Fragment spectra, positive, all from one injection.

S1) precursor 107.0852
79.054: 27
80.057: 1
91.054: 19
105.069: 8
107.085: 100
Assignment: The ion is C8H11+. It comes off at 7.9 min.
Peaks: 79.054 C6H7+ (loss of C2H4) | 91.054 C7H7+ (loss of CH4) | 107.085 C8H11+ precursor

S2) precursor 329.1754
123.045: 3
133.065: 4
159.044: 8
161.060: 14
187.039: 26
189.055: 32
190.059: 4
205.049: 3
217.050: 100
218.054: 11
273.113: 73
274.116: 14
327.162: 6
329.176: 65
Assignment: Likely formula C20H24O4 ([M+H]+, ion C20H25O4+). It comes off at 7.5 min.
Peaks: 133.065 C9H9O+ (loss of C11H16O3) | 159.044 C10H7O2+ (loss of C10H18O2) | 161.060 C10H9O2+ (loss of C10H16O2) | 187.039 C11H7O3+ (loss of C9H18O) | 189.055 C11H9O3+ (loss of C9H16O) | 217.050 C12H9O4+ (loss of C8H16) | 273.113 C16H17O4+ (loss of C4H8) | 329.176 C20H25O4+ precursor

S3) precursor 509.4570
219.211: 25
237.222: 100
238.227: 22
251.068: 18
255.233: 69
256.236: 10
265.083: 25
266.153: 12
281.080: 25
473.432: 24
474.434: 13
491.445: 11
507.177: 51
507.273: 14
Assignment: The ion is C32H61O4+. It comes off at 9.1 min.
Peaks: 219.211 C16H27+ | 237.222 C16H29O+ | 255.233 C16H31O2+ | 473.432 C32H57O2+ (loss of 2 H2O) | 491.445 C32H59O3+ (loss of H2O)

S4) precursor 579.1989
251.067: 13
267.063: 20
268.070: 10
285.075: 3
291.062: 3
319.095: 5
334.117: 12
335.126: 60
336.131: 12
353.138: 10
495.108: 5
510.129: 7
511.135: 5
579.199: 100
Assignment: Likely formula C33H32O8 ([M+Na]+, ion C33H32NaO8+). It comes off at 8.0 min.
Chance of each structure for C33H32O8 [M+Na]+: C=CC(C)(C)c1c2c(c(OC3c4c(ccc5ccc(=O)oc45)OC(C)(C)C3O)c3ccc(=O)oc13)C=CC(C)(C)O2 (0.09) | C=CC(C)(C)c1c2c(cc3ccc(=O)oc13)C(OC1c3c(ccc4ccc(=O)oc34)OC(C)(C)C1O)=CC(C)(C)O2 (0.03) | not listed (0.88)
Peaks: 251.067 C14H12NaO3+ | 268.070 C14H13NaO4+• | 291.062 C16H12NaO4+ | 334.117 C19H19NaO4+• | 495.108 C27H20NaO8+ (loss of C6H12) | 510.129 C28H23NaO8+• | 511.135 C28H24NaO8+ (loss of C5H8) | 579.199 C33H32NaO8+ precursor

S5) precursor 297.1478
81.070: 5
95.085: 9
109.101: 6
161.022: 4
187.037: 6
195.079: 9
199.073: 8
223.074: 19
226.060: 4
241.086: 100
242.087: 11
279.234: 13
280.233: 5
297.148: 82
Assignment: The ion is C19H21O3+. It comes off at 7.8 min.
Chance of each structure for C19H20O3 [M+H]+: CC(C)=CCc1c2c(cc3ccc(=O)oc13)C=CC(C)(C)O2 (0.34) | CC(C)=CCc1cc2cc3c(cc2oc1=O)OC(C)(C)C=C3 (0.10) | not listed (0.56)
Peaks: 81.070 C6H9+ | 95.085 C7H11+ | 109.101 C8H13+ (loss of C11H8O3) | 195.079 C14H11O+ (loss of C5H10O2) | 223.074 C15H11O2+ (loss of C4H10O) | 241.086 C15H13O3+ (loss of C4H8) | 297.148 C19H21O3+ precursor

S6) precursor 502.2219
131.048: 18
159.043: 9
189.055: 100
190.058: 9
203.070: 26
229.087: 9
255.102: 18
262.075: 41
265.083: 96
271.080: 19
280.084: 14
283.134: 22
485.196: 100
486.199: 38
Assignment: Likely formula C30H28O6 ([M+NH4]+, ion C30H32NO6+). Class: Coumarins and derivatives. It comes off at 7.8 min.
Peaks: 131.048 C9H7O+ | 159.043 C10H7O2+ | 189.055 C11H9O3+ | 203.070 C12H11O3+ | 229.087 C14H13O3+ | 255.102 C16H15O3+ | 283.134 C18H19O3+ | 485.196 C30H29O6+ (loss of NH3)

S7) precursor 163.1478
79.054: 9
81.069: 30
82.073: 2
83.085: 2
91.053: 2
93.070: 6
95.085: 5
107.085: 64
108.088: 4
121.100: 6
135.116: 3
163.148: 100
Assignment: The ion is C12H19+. It comes off at 7.4 min.
Peaks: 79.054 C6H7+ (loss of C6H12) | 81.069 C6H9+ (loss of C6H10) | 93.070 C7H9+ (loss of C5H10) | 95.085 C7H11+ (loss of C5H8) | 107.085 C8H11+ (loss of C4H8) | 121.100 C9H13+ (loss of C3H6) | 135.116 C10H15+ (loss of C2H4) | 163.148 C12H19+ precursor

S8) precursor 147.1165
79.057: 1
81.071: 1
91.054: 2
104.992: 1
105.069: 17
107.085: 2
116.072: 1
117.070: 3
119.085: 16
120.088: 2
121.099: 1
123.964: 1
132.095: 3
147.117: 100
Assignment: The ion is C11H15+. It comes off at 7.9 min.
Peaks: 91.054 C7H7+ (loss of C4H8) | 105.069 C8H9+ (loss of C3H6) | 107.085 C8H11+ (loss of C3H4) | 117.070 C9H9+ (loss of C2H6) | 119.085 C9H11+ (loss of C2H4) | 147.117 C11H15+ precursor

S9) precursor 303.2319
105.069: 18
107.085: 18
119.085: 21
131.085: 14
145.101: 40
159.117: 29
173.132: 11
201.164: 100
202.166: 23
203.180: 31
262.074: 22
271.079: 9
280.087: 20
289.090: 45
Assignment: The ion is C20H31O2+. Class: Prenol lipids. It comes off at 7.8 min.
Peaks: 105.069 C8H9+ (loss of C12H22O2) | 107.085 C8H11+ (loss of C12H20O2) | 119.085 C9H11+ (loss of C11H20O2) | 131.085 C10H11+ (loss of C10H20O2) | 145.101 C11H13+ (loss of C9H18O2) | 159.117 C12H15+ (loss of C8H16O2) | 173.132 C13H17+ (loss of C7H14O2) | 201.164 C15H21+ (loss of C5H10O2) | 203.180 C15H23+ (loss of C5H8O2)

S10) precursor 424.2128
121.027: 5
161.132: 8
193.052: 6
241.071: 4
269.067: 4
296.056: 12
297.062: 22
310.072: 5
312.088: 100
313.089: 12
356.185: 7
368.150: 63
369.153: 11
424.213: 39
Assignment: Likely formula C25H29NO5 ([M+H]+, ion C25H30NO5+). Class: Quinolines and derivatives. It comes off at 8.2 min.
Chance of each structure for C25H29NO5 [M+H]+: COc1c(O)c(CC=C(C)C)c(O)c2c(=O)c3c(CC=C(C)C)ccc(O)c3n(C)c12 (0.13) | not listed (0.87)
Peaks: 161.132 C12H17+ | 296.056 C16H10NO5+ (loss of C9H20) | 297.062 C16H11NO5+• | 310.072 C17H12NO5+ (loss of C8H18) | 312.088 C17H14NO5+ (loss of C8H16) | 356.185 C21H26NO4+ (loss of C4H4O) | 368.150 C21H22NO5+ (loss of C4H8) | 424.213 C25H30NO5+ precursor

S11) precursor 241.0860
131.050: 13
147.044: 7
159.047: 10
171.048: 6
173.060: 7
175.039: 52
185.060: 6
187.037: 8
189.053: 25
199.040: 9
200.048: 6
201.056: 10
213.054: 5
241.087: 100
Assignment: The ion is C15H13O3+. Class: Coumarins and derivatives. It comes off at 8.3 min.
Peaks: 131.050 C9H7O+ (loss of C6H6O2) | 147.044 C9H7O2+ (loss of C6H6O) | 173.060 C11H9O2+ (loss of C4H4O) | 175.039 C10H7O3+ (loss of C5H6) | 185.060 C12H9O2+ (loss of C3H4O) | 189.053 C11H9O3+ (loss of C4H4) | 199.040 C12H7O3+ (loss of C3H6) | 200.048 C12H8O3+• | 213.054 C13H9O3+ (loss of C2H4) | 241.087 C15H13O3+ precursor

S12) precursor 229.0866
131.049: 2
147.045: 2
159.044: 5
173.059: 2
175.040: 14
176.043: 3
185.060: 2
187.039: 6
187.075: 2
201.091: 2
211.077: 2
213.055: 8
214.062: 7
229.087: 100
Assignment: The ion is C14H13O3+. It comes off at 9.8 min.
Peaks: 131.049 C9H7O+ (loss of C5H6O2) | 147.045 C9H7O2+ (loss of C5H6O) | 159.044 C10H7O2+ (loss of C4H6O) | 173.059 C11H9O2+ (loss of C3H4O) | 175.040 C10H7O3+ (loss of C4H6) | 185.060 C12H9O2+ (loss of C2H4O) | 187.039 C11H7O3+ (loss of C3H6) | 187.075 C12H11O2+ (loss of C2H2O) | 201.091 C13H13O2+ (loss of CO) | 213.055 C13H9O3+ (loss of CH4) | 214.062 C13H10O3+• | 229.087 C14H13O3+ precursor

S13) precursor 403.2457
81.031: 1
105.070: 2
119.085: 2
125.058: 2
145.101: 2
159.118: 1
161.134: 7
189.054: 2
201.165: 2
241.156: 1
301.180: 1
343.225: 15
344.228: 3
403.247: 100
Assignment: Likely formula C22H36O5 ([M+Na]+, ion C22H36NaO5+). Class: Prenol lipids. It comes off at 7.5 min.
Peaks: 81.031 C3H6NaO+ | 105.070 C8H9+ | 119.085 C9H11+ | 125.058 C5H10NaO2+ | 145.101 C11H13+ | 159.118 C12H15+ | 189.054 C11H9O3+ | 201.165 C15H21+ | 241.156 C15H22NaO+ (loss of C7H14O4) | 301.180 C19H25O3+ (loss of C3H11NaO2) | 403.247 C22H36NaO5+ precursor

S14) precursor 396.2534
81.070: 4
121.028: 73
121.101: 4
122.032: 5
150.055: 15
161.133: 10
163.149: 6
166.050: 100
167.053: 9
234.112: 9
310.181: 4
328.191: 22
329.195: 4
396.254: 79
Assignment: Best ion formula, uncertain: C25H34NO3+. It comes off at 8.2 min.
Peaks: 81.070 C6H9+ | 121.028 C7H5O2+ | 150.055 C8H8NO2+ | 161.133 C12H17+ | 163.149 C12H19+ | 166.050 C8H8NO3+ | 234.112 C13H16NO3+ (loss of C12H18) | 310.181 C20H24NO2+ (loss of C5H10O) | 328.191 C20H26NO3+ (loss of C5H8) | 396.254 C25H34NO3+ precursor

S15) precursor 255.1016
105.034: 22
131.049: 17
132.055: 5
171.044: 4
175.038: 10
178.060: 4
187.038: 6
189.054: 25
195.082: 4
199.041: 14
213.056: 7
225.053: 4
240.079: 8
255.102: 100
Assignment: The ion is C16H15O3+. It comes off at 9.7 min.
Peaks: 105.034 C7H5O+ (loss of C9H10O2) | 131.049 C9H7O+ (loss of C7H8O2) | 171.044 C11H7O2+ (loss of C5H8O) | 175.038 C10H7O3+ (loss of C6H8) | 189.054 C11H9O3+ (loss of C5H6) | 213.056 C13H9O3+ (loss of C3H6) | 240.079 C15H12O3+• | 255.102 C16H15O3+ precursor

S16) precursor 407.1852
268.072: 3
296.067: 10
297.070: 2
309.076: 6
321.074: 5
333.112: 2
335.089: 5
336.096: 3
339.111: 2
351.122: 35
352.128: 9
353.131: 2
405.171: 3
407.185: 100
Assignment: Likely formula C25H26O5 ([M+H]+, ion C25H27O5+). Class: Flavonoids. It comes off at 7.9 min.
Peaks: 268.072 C16H12O4+• | 296.067 C17H12O5+• | 309.076 C18H13O5+ (loss of C7H14) | 321.074 C19H13O5+ (loss of C6H14) | 333.112 C21H17O4+ (loss of C4H10O) | 351.122 C21H19O5+ (loss of C4H8) | 407.185 C25H27O5+ precursor

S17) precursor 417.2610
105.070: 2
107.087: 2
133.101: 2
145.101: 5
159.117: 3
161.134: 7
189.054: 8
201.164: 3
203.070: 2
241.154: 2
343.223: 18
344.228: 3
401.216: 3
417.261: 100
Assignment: Likely formula C23H38O5 ([M+Na]+, ion C23H38NaO5+). Class: Prenol lipids. It comes off at 8.1 min.
Peaks: 105.070 C8H9+ | 133.101 C10H13+ | 145.101 C11H13+ | 159.117 C12H15+ | 189.054 C11H9O3+ | 201.164 C15H21+ | 203.070 C12H11O3+ | 343.223 C20H32NaO3+ (loss of C3H6O2) | 417.261 C23H38NaO5+ precursor

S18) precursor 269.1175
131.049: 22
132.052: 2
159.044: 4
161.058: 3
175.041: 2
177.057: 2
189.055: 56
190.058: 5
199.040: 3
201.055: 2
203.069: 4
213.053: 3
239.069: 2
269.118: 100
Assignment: The ion is C17H17O3+. Class: Coumarins and derivatives. It comes off at 9.8 min.
Peaks: 131.049 C9H7O+ (loss of C8H10O2) | 159.044 C10H7O2+ (loss of C7H10O) | 189.055 C11H9O3+ (loss of C6H8) | 199.040 C12H7O3+ (loss of C5H10) | 203.069 C12H11O3+ (loss of C5H6) | 239.069 C15H11O3+ (loss of C2H6) | 269.118 C17H17O3+ precursor

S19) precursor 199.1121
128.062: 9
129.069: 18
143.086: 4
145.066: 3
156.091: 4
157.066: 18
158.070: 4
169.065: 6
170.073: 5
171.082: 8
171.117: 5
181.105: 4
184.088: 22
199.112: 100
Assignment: The ion is C14H15O+. It comes off at 8.6 min.
Peaks: 128.062 C10H8+• | 129.069 C10H9+ (loss of C4H6O) | 143.086 C11H11+ (loss of C3H4O) | 169.065 C12H9O+ (loss of C2H6) | 170.073 C12H10O+• | 171.117 C13H15+ (loss of CO) | 184.088 C13H12O+• | 199.112 C14H15O+ precursor

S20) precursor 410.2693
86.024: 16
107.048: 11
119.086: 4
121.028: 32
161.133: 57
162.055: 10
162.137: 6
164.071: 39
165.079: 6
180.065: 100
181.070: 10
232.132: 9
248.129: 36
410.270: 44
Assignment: Ion C26H36NO3+; neutral C26H35NO3, RDBE 10; structure open. It comes off at 8.1 min.
Peaks: 86.024 C3H4NO2+ | 107.048 C7H7O+ | 119.086 C9H11+ | 121.028 C7H5O2+ | 161.133 C12H17+ | 162.055 C9H8NO2+ | 164.071 C9H10NO2+ | 180.065 C9H10NO3+ | 232.132 C14H18NO2+ (loss of C12H18O) | 248.129 C14H18NO3+ (loss of C12H18) | 410.270 C26H36NO3+ precursor

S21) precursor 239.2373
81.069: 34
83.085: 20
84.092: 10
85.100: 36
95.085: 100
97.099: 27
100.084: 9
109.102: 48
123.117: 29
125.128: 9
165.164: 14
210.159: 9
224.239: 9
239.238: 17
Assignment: The ion is C16H31O+. Class: Fatty Acyls. It comes off at 9.9 min.
Peaks: 81.069 C6H9+ (loss of C10H22O) | 83.085 C6H11+ (loss of C10H20O) | 95.085 C7H11+ (loss of C9H20O) | 109.102 C8H13+ (loss of C8H18O) | 123.117 C9H15+ (loss of C7H16O) | 165.164 C12H21+ (loss of C4H10O) | 239.238 C16H31O+ precursor

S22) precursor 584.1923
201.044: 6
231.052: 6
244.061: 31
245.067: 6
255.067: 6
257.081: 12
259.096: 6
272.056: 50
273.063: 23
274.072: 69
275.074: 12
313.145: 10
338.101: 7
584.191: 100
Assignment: The ion is C33H30NO9+. It comes off at 8.2 min.
Peaks: 244.061 C13H10NO4+ | 255.067 C15H11O4+ | 257.081 C15H13O4+ | 259.096 C15H15O4+ | 272.056 C14H10NO5+ | 273.063 C14H11NO5+• | 274.072 C14H12NO5+ | 338.101 C19H16NO5+ | 584.191 C33H30NO9+ precursor

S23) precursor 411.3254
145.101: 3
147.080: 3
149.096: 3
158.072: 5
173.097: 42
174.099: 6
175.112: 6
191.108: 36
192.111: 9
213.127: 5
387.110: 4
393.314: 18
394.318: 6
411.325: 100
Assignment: The ion is C28H43O2+. Class: Steroids and steroid derivatives. It comes off at 10.0 min.
Peaks: 145.101 C11H13+ | 147.080 C10H11O+ | 149.096 C10H13O+ | 158.072 C11H10O+• | 173.097 C12H13O+ | 175.112 C12H15O+ | 191.108 C12H15O2+ | 213.127 C15H17O+ (loss of C13H26O) | 393.314 C28H41O+ (loss of H2O) | 411.325 C28H43O2+ precursor

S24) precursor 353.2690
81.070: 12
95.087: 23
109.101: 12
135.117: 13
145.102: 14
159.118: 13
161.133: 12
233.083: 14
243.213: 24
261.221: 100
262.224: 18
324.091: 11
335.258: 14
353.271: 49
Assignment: Likely formula C21H36O4 ([M+H]+, ion C21H37O4+). Class: Fatty Acyls. It comes off at 8.1 min.
Peaks: 81.070 C6H9+ | 109.101 C8H13+ | 135.117 C10H15+ | 145.102 C11H13+ | 161.133 C12H17+ (loss of C9H20O4) | 261.221 C18H29O+ (loss of C3H8O3) | 335.258 C21H35O3+ (loss of H2O) | 353.271 C21H37O4+ precursor

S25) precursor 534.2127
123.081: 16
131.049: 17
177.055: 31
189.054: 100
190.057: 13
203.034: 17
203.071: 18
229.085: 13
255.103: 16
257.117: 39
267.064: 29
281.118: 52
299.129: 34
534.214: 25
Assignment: The ion is C30H32NO8+. This ion alone may not settle the call. It comes off at 7.4 min.
Peaks: 123.081 C8H11O+ | 131.049 C9H7O+ | 177.055 C10H9O3+ | 189.054 C11H9O3+ | 203.034 C11H7O4+ | 203.071 C12H11O3+ | 229.085 C14H13O3+ | 255.103 C16H15O3+ | 257.117 C16H17O3+ | 267.064 C16H11O4+ | 281.118 C18H17O3+ | 534.214 C30H32NO8+ precursor

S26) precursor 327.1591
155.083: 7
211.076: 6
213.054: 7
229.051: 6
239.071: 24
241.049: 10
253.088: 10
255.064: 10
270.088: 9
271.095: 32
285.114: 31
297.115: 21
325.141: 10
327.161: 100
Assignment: Likely formula C20H22O4 ([M+H]+, ion C20H23O4+). It comes off at 10.0 min.
Chance of each structure for C20H22O4 [M+H]+: Dentatin, C=CC(C)(C)c1c2c(c(OC)c3ccc(=O)oc13)C=CC(C)(C)O2 (0.29) | C=CC(C)(C)c1c(OC)c2c(c3ccc(=O)oc13)OC(C)(C)C=C2 (0.17) | not listed (0.54)
Peaks: 211.076 C14H11O2+ (loss of C6H12O2) | 213.054 C13H9O3+ (loss of C7H14O) | 229.051 C13H9O4+ (loss of C7H14) | 239.071 C15H11O3+ (loss of C5H12O) | 241.049 C14H9O4+ (loss of C6H14) | 255.064 C15H11O4+ (loss of C5H12) | 270.088 C16H14O4+• | 271.095 C16H15O4+ (loss of C4H8) | 327.161 C20H23O4+ precursor

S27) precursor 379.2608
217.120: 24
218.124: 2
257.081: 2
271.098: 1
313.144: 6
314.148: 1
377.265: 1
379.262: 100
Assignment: The ion is C24H36NaO2+. This ion alone may not settle the call. It comes off at 8.6 min.
Peaks: 217.120 C12H18NaO2+ (loss of C12H18) | 379.262 C24H36NaO2+ precursor

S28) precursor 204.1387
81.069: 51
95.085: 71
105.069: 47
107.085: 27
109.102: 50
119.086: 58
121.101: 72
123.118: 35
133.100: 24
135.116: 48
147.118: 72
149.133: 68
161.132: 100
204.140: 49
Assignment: The ion is C13H18NO+. It comes off at 7.5 min.
Peaks: 81.069 C6H9+ (loss of C7H9NO) | 95.085 C7H11+ (loss of C6H7NO) | 105.069 C8H9+ (loss of C5H9NO) | 107.085 C8H11+ (loss of C5H7NO) | 109.102 C8H13+ (loss of C5H5NO) | 119.086 C9H11+ (loss of C4H7NO) | 121.101 C9H13+ (loss of C4H5NO) | 123.118 C9H15+ (loss of C4H3NO) | 147.118 C11H15+ (loss of C2H3NO) | 149.133 C11H17+ (loss of C2HNO) | 161.132 C12H17+ (loss of HNCO) | 204.140 C13H18NO+ precursor

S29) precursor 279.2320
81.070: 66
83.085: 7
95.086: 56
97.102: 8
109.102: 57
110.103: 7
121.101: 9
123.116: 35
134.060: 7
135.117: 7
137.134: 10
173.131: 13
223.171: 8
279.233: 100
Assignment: The ion is C18H31O2+. Class: Fatty Acyls. It comes off at 8.9 min.
Peaks: 81.070 C6H9+ (loss of C12H22O2) | 83.085 C6H11+ (loss of C12H20O2) | 95.086 C7H11+ (loss of C11H20O2) | 97.102 C7H13+ (loss of C11H18O2) | 109.102 C8H13+ (loss of C10H18O2) | 121.101 C9H13+ (loss of C9H18O2) | 123.116 C9H15+ (loss of C9H16O2) | 135.117 C10H15+ (loss of C8H16O2) | 279.233 C18H31O2+ precursor

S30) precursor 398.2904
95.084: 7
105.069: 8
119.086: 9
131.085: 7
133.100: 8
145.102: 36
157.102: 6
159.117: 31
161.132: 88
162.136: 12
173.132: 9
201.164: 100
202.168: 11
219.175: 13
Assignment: Likely formula C22H36O5 ([M+NH4]+, ion C22H40NO5+). Class: Prenol lipids. It comes off at 7.6 min.
Peaks: 95.084 C7H11+ | 105.069 C8H9+ | 119.086 C9H11+ | 131.085 C10H11+ | 145.102 C11H13+ | 157.102 C12H13+ | 159.117 C12H15+ | 161.132 C12H17+ | 173.132 C13H17+ | 201.164 C15H21+ (loss of C7H19NO5) | 219.175 C15H23O+ (loss of C7H17NO4)

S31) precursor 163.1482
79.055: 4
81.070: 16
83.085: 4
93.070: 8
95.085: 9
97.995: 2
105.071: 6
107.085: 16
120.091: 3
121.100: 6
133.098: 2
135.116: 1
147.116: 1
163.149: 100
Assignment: The ion is C12H19+. It comes off at 9.8 min.
Peaks: 79.055 C6H7+ (loss of C6H12) | 81.070 C6H9+ (loss of C6H10) | 83.085 C6H11+ (loss of C6H8) | 93.070 C7H9+ (loss of C5H10) | 95.085 C7H11+ (loss of C5H8) | 105.071 C8H9+ (loss of C4H10) | 107.085 C8H11+ (loss of C4H8) | 121.100 C9H13+ (loss of C3H6) | 135.116 C10H15+ (loss of C2H4) | 147.116 C11H15+ (loss of CH4) | 163.149 C12H19+ precursor

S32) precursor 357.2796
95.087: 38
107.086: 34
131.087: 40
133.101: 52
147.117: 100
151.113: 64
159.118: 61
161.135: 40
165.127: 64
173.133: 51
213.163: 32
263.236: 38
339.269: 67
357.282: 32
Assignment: The ion is C24H37O2+. It comes off at 8.7 min.
Peaks: 95.087 C7H11+ | 107.086 C8H11+ | 133.101 C10H13+ | 147.117 C11H15+ | 165.127 C11H17O+ (loss of C13H20O) | 173.133 C13H17+ (loss of C11H20O2) | 213.163 C16H21+ (loss of C8H16O2) | 263.236 C18H31O+ (loss of C6H6O) | 339.269 C24H35O+ (loss of H2O) | 357.282 C24H37O2+ precursor

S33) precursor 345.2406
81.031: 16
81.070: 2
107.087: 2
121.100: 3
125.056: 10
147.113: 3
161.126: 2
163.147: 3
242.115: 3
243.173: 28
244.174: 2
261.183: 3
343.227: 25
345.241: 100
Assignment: The ion is C20H34NaO3+. It comes off at 8.4 min.
Chance of each structure for C20H34O3 [M+Na]+: CC(C)CC(=O)OC1CC(C)(C)C2CCC3(C)CC12CCC3O (0.06) | CC(C)CC(=O)OC1CC2(C)OC(C)(C)C1CC1C(C)CCC12 (0.06) | CC1=CCC2(C)CCC(O)(C(C)C)C2C(OC(=O)CC(C)C)C1 (0.04) | not listed (0.84)
Peaks: 81.031 C3H6NaO+ | 81.070 C6H9+ | 121.100 C9H13+ | 345.241 C20H34NaO3+ precursor

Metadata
Organism or sample type: Citrus sinensis
Acquired on: maXis 4G
Preparation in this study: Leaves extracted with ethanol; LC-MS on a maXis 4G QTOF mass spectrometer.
Material: leaf
Extract: ethanol
Method: maXis 4G LC-MS
Title: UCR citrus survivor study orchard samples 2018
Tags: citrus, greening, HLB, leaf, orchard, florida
